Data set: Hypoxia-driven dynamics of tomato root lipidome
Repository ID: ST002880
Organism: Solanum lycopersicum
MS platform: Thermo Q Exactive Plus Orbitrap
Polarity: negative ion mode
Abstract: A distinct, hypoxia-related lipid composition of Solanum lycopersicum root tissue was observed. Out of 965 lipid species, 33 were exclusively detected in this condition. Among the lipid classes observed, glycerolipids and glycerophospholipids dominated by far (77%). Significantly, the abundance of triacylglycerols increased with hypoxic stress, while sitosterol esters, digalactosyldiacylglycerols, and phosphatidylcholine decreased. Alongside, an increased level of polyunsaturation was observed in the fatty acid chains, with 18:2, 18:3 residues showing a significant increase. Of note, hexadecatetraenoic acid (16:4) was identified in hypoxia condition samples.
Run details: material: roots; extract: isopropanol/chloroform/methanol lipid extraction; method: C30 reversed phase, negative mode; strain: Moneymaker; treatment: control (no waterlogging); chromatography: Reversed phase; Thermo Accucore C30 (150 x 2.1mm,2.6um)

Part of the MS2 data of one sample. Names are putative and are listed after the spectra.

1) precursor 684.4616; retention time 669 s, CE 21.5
227.2013 25 C14H27O2-
251.2015 2
277.2173 100 C18H29O2-
277.2486 2
424.2462 8 C19H39NO7P-
684.4606 38 C37H67NO8P- (precursor)
2) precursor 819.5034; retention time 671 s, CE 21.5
91.0586 6
93.8731 1
187.0964 1
241.0115 5 C6H10O8P-
241.2165 2 C15H29O2-
277.1051 1 C8H22O8P-
279.2332 3 C18H31O2-
377.2108 5 C18H34O6P-
415.2209 1
424.6715 1
465.2468 1 C18H42O11P-
539.2625 4 C24H44O11P-
722.4883 1 C41H71O8P-•
819.5029 100 C42H76O13P- (precursor)
3) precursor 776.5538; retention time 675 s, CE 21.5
59.0123 10
71.0123 8
89.0229 22
101.0231 10
113.0230 7
119.0336 17
143.0338 5
161.0448 4
179.0551 15
271.2282 3
326.2704 30 C19H36NO3-
550.4865 6
568.4986 4
730.5485 100 C40H76NO10- (CH2O2 lost)
4) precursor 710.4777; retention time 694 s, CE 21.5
90.1167 5
231.2112 5 C17H27-
251.2009 4 C16H27O2-
253.2174 27 C16H29O2-
255.2331 37 C16H31O2-
275.2018 100 C18H27O2-
277.2172 53 C18H29O2-
279.2325 7 C18H31O2-
452.2782 13 C21H43NO7P-
471.5586 5
548.9266 5
645.4429 5
675.7845 5
710.4781 66 C39H69NO8P- (precursor)
5) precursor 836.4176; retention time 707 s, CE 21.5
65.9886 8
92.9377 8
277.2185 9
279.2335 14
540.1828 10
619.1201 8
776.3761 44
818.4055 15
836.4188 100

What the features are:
1 (684.4616): Likely formula C37H68NO8P ([M-H]-, ion C37H67NO8P-).
2 (819.5034): Level 3: PI 15:0_18:2 | C42H77O13P | [M-H]-.
3 (776.5538): Composition C41H78NO12-; not identified further.
4 (710.4777): Likely formula C39H70NO8P ([M-H]-, ion C39H69NO8P-). Class: Glycerophospholipids.
5 (836.4176): Not annotated.
